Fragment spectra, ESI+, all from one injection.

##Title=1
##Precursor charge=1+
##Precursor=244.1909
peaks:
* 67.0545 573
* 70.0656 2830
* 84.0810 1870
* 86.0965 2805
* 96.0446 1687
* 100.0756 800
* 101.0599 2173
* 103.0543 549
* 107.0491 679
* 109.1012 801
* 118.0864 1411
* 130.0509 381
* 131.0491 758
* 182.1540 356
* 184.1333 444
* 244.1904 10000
Formula only (level 4): C13H25NO3, [M+H]+. RT 130 s.
Fragment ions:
67.0545 C5H7+ (loss of C8H19NO3)
70.0656 C4H8N+ (loss of C9H18O3)
84.0810 C5H10N+ (loss of C8H16O3)
86.0965 C5H12N+ (loss of C8H14O3)
96.0446 C5H6NO+ (loss of C8H20O2)
100.0756 C5H10NO+ (loss of C8H16O2)
101.0599 C5H9O2+ (loss of C8H17NO)
103.0543 C8H7+ (loss of C5H19NO3)
107.0491 C7H7O+ (loss of C6H19NO2)
109.1012 C8H13+ (loss of C5H13NO3)
118.0864 C5H12NO2+ (loss of C8H14O)
182.1540 C11H20NO+ (loss of C2H6O2)
184.1333 C10H18NO2+ (loss of C3H8O)
244.1904 C13H26NO3+ (precursor)

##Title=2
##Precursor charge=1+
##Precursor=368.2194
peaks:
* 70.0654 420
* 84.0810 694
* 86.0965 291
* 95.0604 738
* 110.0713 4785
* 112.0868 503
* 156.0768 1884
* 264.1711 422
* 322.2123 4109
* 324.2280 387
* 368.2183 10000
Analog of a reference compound (CCCCCCCC(C)NC(Cc1cnc[nH]1)C(=O)O); mass difference +86.0004, +C3H2O3. Likely C18H29N3O5, observed as [M+H]+. The scaffold is a hypothesis. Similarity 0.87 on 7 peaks. RT 141 s.
Fragment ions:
95.0604 C5H7N2+
110.0713 C5H8N3+
112.0868 C5H10N3+
156.0768 C6H10N3O2+
322.2123 C17H28N3O3+ (loss of CH2O2)
324.2280 C17H30N3O3+ (loss of CO2)
368.2183 C18H30N3O5+ (precursor)

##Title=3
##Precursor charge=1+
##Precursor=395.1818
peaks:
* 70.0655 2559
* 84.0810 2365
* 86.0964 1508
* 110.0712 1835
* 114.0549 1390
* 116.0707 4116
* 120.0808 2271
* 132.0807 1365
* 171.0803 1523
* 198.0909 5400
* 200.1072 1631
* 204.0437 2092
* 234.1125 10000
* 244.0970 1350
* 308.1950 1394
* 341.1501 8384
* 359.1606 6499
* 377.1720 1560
Ion formula C19H27N2O7+; adduct and structure open. Class: Carboxylic acids and derivatives. Confidence 0.92. RT 143 s.
Fragment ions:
70.0655 C4H8N+
84.0810 C5H10N+
86.0964 C5H12N+
114.0549 C5H8NO2+
116.0707 C5H10NO2+
120.0808 C8H10N+
132.0807 C9H10N+
171.0803 C12H11O+
198.0909 C13H12NO+ (loss of C6H15NO6)
200.1072 C13H14NO+ (loss of C6H13NO6)
234.1125 C13H16NO3+ (loss of C6H11NO4)
244.0970 C14H14NO3+ (loss of C5H13NO4)
341.1501 C19H21N2O4+ (loss of 3 H2O)
359.1606 C19H23N2O5+ (loss of 2 H2O)
377.1720 C19H25N2O6+ (loss of H2O)

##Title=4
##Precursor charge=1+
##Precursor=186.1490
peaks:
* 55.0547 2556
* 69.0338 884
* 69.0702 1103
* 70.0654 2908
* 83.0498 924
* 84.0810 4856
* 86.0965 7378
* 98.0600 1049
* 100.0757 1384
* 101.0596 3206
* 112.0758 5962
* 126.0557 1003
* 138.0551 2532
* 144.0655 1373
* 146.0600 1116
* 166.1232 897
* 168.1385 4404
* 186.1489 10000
Ion formula C10H20NO2+; adduct and structure open. Confidence 0.99. RT 145 s.
Fragment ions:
55.0547 C4H7+ (loss of C6H13NO2)
69.0338 C4H5O+ (loss of C6H15NO)
69.0702 C5H9+ (loss of C5H11NO2)
70.0654 C4H8N+ (loss of C6H12O2)
83.0498 C5H7O+ (loss of C5H13NO)
84.0810 C5H10N+ (loss of C5H10O2)
86.0965 C5H12N+ (loss of C5H8O2)
98.0600 C5H8NO+ (loss of C5H12O)
100.0757 C5H10NO+ (loss of C5H10O)
101.0596 C5H9O2+ (loss of C5H11N)
112.0758 C6H10NO+ (loss of C4H10O)
168.1385 C10H18NO+ (loss of H2O)
186.1489 C10H20NO2+ (precursor)

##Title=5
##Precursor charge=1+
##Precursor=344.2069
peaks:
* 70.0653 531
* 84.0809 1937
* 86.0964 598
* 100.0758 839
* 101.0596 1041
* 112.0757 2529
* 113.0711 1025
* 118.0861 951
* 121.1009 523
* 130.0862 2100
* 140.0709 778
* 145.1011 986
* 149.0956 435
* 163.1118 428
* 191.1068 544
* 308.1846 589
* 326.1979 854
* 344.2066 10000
Level 4: C17H29NO6 | [M+H]+. RT 147 s.
Fragment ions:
70.0653 C4H8N+
84.0809 C5H10N+
86.0964 C5H12N+
100.0758 C5H10NO+
101.0596 C5H9O2+
112.0757 C6H10NO+
118.0861 C5H12NO2+
121.1009 C9H13+
130.0862 C6H12NO2+
140.0709 C7H10NO2+
145.1011 C11H13+ (loss of C6H17NO6)
149.0956 C10H13O+ (loss of C7H17NO5)
163.1118 C11H15O+ (loss of C6H15NO5)
308.1846 C17H26NO4+ (loss of 2 H2O)
344.2066 C17H30NO6+ (precursor)

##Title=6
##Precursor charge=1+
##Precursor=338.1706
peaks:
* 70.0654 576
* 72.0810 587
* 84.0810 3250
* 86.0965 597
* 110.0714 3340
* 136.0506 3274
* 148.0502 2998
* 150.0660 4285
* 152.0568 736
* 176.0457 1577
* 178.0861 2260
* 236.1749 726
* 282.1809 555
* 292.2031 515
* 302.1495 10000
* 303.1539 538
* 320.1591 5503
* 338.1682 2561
Ion formula C16H24N3O5+; adduct and structure open. Confidence 0.98. RT 157 s.
Fragment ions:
70.0654 C4H8N+
72.0810 C4H10N+
84.0810 C5H10N+
86.0965 C5H12N+
110.0714 C5H8N3+
136.0506 C6H6N3O+
148.0502 C7H6N3O+ (loss of C9H18O4)
150.0660 C7H8N3O+ (loss of C9H16O4)
176.0457 C8H6N3O2+ (loss of C8H18O3)
178.0861 C10H12NO2+ (loss of C6H12N2O3)
236.1749 C13H22N3O+ (loss of C3H2O4)
282.1809 C14H24N3O3+ (loss of C2O2)
302.1495 C16H20N3O3+ (loss of 2 H2O)
320.1591 C16H22N3O4+ (loss of H2O)
338.1682 C16H24N3O5+ (precursor)

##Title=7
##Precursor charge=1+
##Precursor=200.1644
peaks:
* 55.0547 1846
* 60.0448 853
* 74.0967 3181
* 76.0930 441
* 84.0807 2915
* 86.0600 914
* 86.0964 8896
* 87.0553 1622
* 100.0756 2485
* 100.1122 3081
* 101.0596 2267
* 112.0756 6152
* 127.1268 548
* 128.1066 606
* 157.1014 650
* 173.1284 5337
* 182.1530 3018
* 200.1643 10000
Ion formula C11H22NO2+; adduct and structure open. Confidence 0.99. RT 165 s.
Fragment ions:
55.0547 C4H7+ (loss of C7H15NO2)
60.0448 C2H6NO+ (loss of C9H16O)
74.0967 C4H12N+ (loss of C7H10O2)
84.0807 C5H10N+ (loss of C6H12O2)
86.0600 C4H8NO+ (loss of C7H14O)
86.0964 C5H12N+ (loss of C6H10O2)
100.0756 C5H10NO+ (loss of C6H12O)
100.1122 C6H14N+ (loss of C5H8O2)
101.0596 C5H9O2+ (loss of C6H13N)
112.0756 C6H10NO+ (loss of C5H12O)
128.1066 C7H14NO+ (loss of C4H8O)
182.1530 C11H20NO+ (loss of H2O)
200.1643 C11H22NO2+ (precursor)

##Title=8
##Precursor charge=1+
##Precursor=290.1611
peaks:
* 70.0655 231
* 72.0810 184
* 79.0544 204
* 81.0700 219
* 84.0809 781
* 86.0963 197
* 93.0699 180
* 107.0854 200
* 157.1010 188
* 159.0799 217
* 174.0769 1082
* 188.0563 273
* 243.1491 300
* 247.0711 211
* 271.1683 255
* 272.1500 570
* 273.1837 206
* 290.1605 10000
Best ion formula, uncertain: C14H20N5O2+. Confidence 0.80. RT 167 s.
Fragment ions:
70.0655 C4H8N+
72.0810 C4H10N+
79.0544 C6H7+
81.0700 C6H9+
84.0809 C5H10N+
86.0963 C5H12N+
93.0699 C7H9+ (loss of C7H11N5O2)
107.0854 C8H11+ (loss of C6H9N5O2)
159.0799 C11H11O+ (loss of C3H9N5O)
174.0769 C8H8N5+ (loss of C6H12O2)
188.0563 C8H6N5O+ (loss of C6H14O)
272.1500 C14H18N5O+ (loss of H2O)
290.1605 C14H20N5O2+ (precursor)

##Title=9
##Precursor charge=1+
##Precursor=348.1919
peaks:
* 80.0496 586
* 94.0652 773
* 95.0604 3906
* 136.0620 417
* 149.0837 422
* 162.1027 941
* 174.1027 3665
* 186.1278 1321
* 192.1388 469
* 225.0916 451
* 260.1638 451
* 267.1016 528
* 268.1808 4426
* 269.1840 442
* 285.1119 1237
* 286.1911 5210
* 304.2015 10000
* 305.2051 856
C18H26N3O4+ fits the precursor and fragments; [M+H]+ of C18H25N3O4. Structure not assigned. RT 197 s.
Fragment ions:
80.0496 C5H6N+
94.0652 C6H8N+
95.0604 C5H7N2+
162.1027 C9H12N3+ (loss of C9H14O4)
174.1027 C10H12N3+ (loss of C8H14O4)
186.1278 C13H16N+ (loss of C5H10N2O4)
192.1388 C12H18NO+ (loss of C6H8N2O3)
225.0916 C15H13O2+ (loss of C3H13N3O2)
260.1638 C16H22NO2+ (loss of C2H4N2O2)
268.1808 C17H22N3+ (loss of CH4O4)
286.1911 C17H24N3O+ (loss of CH2O3)
304.2015 C17H26N3O2+ (loss of CO2)

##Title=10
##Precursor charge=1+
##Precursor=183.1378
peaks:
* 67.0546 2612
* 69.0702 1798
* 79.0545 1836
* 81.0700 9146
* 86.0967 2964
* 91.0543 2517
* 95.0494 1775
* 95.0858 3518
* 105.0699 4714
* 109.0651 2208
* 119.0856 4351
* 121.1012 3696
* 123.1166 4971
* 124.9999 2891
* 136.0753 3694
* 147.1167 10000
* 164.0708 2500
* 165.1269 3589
Unknown. RT 202 s.

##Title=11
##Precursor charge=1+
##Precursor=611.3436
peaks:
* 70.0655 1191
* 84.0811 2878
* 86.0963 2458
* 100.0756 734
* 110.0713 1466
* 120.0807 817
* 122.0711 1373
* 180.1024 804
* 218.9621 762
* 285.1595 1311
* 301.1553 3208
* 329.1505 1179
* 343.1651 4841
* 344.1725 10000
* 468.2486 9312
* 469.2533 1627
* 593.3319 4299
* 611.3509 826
Likely formula C33H46N4O7 ([M+H]+, ion C33H47N4O7+). Class: Tetrapyrroles and derivatives. Confidence 0.90. RT 222 s.
Fragment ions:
70.0655 C4H8N+
84.0811 C5H10N+
86.0963 C5H12N+
100.0756 C5H10NO+
110.0713 C5H8N3+
120.0807 C8H10N+
122.0711 C6H8N3+
180.1024 C10H14NO2+
285.1595 C17H21N2O2+
301.1553 C17H21N2O3+
329.1505 C18H21N2O4+
343.1651 C19H23N2O4+
344.1725 C19H24N2O4+•
468.2486 C26H34N3O5+ (loss of C7H13NO2)
593.3319 C33H45N4O6+ (loss of H2O)
611.3509 C33H47N4O7+ (precursor)

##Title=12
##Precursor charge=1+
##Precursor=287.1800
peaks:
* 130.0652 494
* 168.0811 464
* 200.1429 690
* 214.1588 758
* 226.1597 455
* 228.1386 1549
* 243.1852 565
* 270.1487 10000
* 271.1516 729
Unassigned. RT 232 s.

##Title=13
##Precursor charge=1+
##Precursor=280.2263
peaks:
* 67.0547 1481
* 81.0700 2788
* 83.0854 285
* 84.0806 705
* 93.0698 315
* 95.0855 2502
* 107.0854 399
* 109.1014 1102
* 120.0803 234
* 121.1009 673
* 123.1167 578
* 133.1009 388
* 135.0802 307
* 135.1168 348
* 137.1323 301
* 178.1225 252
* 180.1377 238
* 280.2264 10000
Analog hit: FA 18:2;O | [M+H-H2O]+ | delta +0.9952 | +N -CH. Ion formula C17H30NO2+. The formula is firmer than the structure. RT 239 s.
Fragment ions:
67.0547 C5H7+
81.0700 C6H9+ (loss of C11H21NO2)
83.0854 C6H11+ (loss of C11H19NO2)
84.0806 C5H10N+ (loss of C12H20O2)
93.0698 C7H9+ (loss of C10H21NO2)
95.0855 C7H11+ (loss of C10H19NO2)
107.0854 C8H11+ (loss of C9H19NO2)
109.1014 C8H13+ (loss of C9H17NO2)
120.0803 C8H10N+ (loss of C9H20O2)
121.1009 C9H13+ (loss of C8H17NO2)
123.1167 C9H15+ (loss of C8H15NO2)
133.1009 C10H13+ (loss of C7H17NO2)
135.0802 C9H11O+ (loss of C8H19NO)
135.1168 C10H15+ (loss of C7H15NO2)
137.1323 C10H17+ (loss of C7H13NO2)
178.1225 C11H16NO+ (loss of C6H14O)
280.2264 C17H30NO2+ (precursor)

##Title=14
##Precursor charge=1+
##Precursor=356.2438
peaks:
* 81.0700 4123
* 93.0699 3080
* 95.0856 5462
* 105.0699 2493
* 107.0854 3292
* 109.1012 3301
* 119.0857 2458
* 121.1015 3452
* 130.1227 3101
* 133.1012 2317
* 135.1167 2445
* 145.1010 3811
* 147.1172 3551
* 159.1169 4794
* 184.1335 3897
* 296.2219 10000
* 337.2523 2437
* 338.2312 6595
Ion formula C19H34NO5+; adduct and structure open. Confidence 0.92. RT 242 s.
Fragment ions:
81.0700 C6H9+
93.0699 C7H9+
95.0856 C7H11+
105.0699 C8H9+
107.0854 C8H11+
109.1012 C8H13+
119.0857 C9H11+
121.1015 C9H13+
130.1227 C7H16NO+
133.1012 C10H13+
135.1167 C10H15+
145.1010 C11H13+
147.1172 C11H15+
159.1169 C12H15+ (loss of C7H19NO5)
184.1335 C10H18NO2+ (loss of C9H16O3)
296.2219 C17H30NO3+ (loss of C2H4O2)
338.2312 C19H32NO4+ (loss of H2O)

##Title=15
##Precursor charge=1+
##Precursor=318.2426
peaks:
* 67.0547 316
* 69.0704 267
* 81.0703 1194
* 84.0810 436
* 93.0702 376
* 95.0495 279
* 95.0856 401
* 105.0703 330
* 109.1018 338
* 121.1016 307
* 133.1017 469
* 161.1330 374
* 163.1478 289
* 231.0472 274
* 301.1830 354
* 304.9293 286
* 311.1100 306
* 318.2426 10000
Ion formula C20H32NO2+; adduct and structure open. Confidence 1.00. RT 244 s.
Fragment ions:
67.0547 C5H7+
69.0704 C5H9+
81.0703 C6H9+
93.0702 C7H9+
95.0495 C6H7O+
95.0856 C7H11+
105.0703 C8H9+
109.1018 C8H13+
121.1016 C9H13+ (loss of C11H19NO2)
133.1017 C10H13+ (loss of C10H19NO2)
161.1330 C12H17+ (loss of C8H15NO2)
163.1478 C12H19+ (loss of C8H13NO2)
318.2426 C20H32NO2+ (precursor)

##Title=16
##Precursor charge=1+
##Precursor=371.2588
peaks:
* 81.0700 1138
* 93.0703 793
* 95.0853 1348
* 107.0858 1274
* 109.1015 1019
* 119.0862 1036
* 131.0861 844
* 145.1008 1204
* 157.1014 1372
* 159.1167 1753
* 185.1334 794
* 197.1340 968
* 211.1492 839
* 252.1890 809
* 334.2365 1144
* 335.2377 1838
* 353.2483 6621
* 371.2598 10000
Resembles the [M+H-H2O]+ spectrum of ChenoDeoxyCholic acid (CC(CCC(=O)O)C1CCC2C3C(O)CC4CC(O)CCC4(C)C3CCC12C, m/z 375.2894); the precursor differs by -H4. Ion formula C24H35O3+. The formula is firmer than the structure. RT 253 s.
Fragment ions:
81.0700 C6H9+
93.0703 C7H9+
95.0853 C7H11+
107.0858 C8H11+
109.1015 C8H13+
119.0862 C9H11+
131.0861 C10H11+
145.1008 C11H13+
157.1014 C12H13+
159.1167 C12H15+
185.1334 C14H17+ (loss of C10H18O3)
211.1492 C16H19+ (loss of C8H16O3)
335.2377 C24H31O+ (loss of 2 H2O)
353.2483 C24H33O2+ (loss of H2O)
371.2598 C24H35O3+ (precursor)

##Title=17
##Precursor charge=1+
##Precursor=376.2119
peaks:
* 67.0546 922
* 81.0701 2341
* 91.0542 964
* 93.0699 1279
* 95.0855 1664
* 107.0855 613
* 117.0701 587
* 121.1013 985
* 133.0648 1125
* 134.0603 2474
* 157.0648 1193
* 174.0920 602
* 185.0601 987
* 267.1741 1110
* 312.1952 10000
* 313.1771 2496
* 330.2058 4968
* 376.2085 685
Best ion formula, uncertain: C21H30NO5+. Confidence 0.79. RT 253 s.
Fragment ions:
67.0546 C5H7+
81.0701 C6H9+
91.0542 C7H7+
93.0699 C7H9+
95.0855 C7H11+
107.0855 C8H11+
117.0701 C9H9+
121.1013 C9H13+
133.0648 C9H9O+
134.0603 C8H8NO+
157.0648 C11H9O+
174.0920 C11H12NO+
185.0601 C12H9O2+ (loss of C9H21NO3)
267.1741 C19H23O+ (loss of C2H7NO4)
312.1952 C20H26NO2+ (loss of CH2O2 + H2O)
330.2058 C20H28NO3+ (loss of CH2O2)
376.2085 C21H30NO5+ (precursor)

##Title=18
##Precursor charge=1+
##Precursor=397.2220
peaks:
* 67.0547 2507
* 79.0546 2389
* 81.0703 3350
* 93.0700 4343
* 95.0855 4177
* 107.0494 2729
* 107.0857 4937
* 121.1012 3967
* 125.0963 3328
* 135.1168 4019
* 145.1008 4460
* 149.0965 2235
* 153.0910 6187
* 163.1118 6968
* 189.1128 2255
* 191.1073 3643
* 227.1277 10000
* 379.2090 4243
Ion C21H33O7+; neutral C21H32O7, RDBE 6; structure open. RT 254 s.
Fragment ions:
67.0547 C5H7+
79.0546 C6H7+
81.0703 C6H9+
93.0700 C7H9+
95.0855 C7H11+
107.0494 C7H7O+
107.0857 C8H11+
121.1012 C9H13+
125.0963 C8H13O+
135.1168 C10H15+
145.1008 C11H13+
149.0965 C10H13O+
153.0910 C9H13O2+
163.1118 C11H15O+
189.1128 C9H17O4+
191.1073 C12H15O2+
227.1277 C12H19O4+ (loss of C9H14O3)

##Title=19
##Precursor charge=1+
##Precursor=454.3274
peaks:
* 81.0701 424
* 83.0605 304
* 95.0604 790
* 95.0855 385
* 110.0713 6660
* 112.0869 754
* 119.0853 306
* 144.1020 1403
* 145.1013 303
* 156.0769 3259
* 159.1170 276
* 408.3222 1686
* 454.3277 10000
Level 4: C24H43N3O5 | [M+H]+. RT 257 s.
Fragment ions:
81.0701 C6H9+
83.0605 C4H7N2+
95.0604 C5H7N2+
95.0855 C7H11+
110.0713 C5H8N3+
112.0869 C5H10N3+
119.0853 C9H11+
144.1020 C7H14NO2+
145.1013 C11H13+
156.0769 C6H10N3O2+
159.1170 C12H15+
408.3222 C23H42N3O3+ (loss of CH2O2)
454.3277 C24H44N3O5+ (precursor)

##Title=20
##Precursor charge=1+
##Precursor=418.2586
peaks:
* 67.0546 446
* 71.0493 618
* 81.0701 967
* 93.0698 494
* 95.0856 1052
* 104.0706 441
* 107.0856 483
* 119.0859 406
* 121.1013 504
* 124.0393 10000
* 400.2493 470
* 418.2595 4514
C24H36NO5+ fits the precursor and fragments; [M+H]+ of C24H35NO5. Structure not assigned. RT 260 s.
Fragment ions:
67.0546 C5H7+
71.0493 C4H7O+
81.0701 C6H9+
93.0698 C7H9+
95.0856 C7H11+
104.0706 C4H10NO2+
107.0856 C8H11+
119.0859 C9H11+
121.1013 C9H13+
124.0393 C6H6NO2+
400.2493 C24H34NO4+ (loss of H2O)
418.2595 C24H36NO5+ (precursor)

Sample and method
Organism: Mus musculus
Instrument: Q Exactive
Run details: method: C18 reverse phase, positive mode, Q Exactive; time: necropsy; sleep: sleep deprivation; material: stool; treatment: MV; latitude and longitude as deposited: 42.06 N, 87.67 W; extract: methanol-water (1:1); strain: C57BL/6N
Data set: ONR Primary - Stool
Tags: sleep, GNPS, ONR, Stool, Metabolomics
Repository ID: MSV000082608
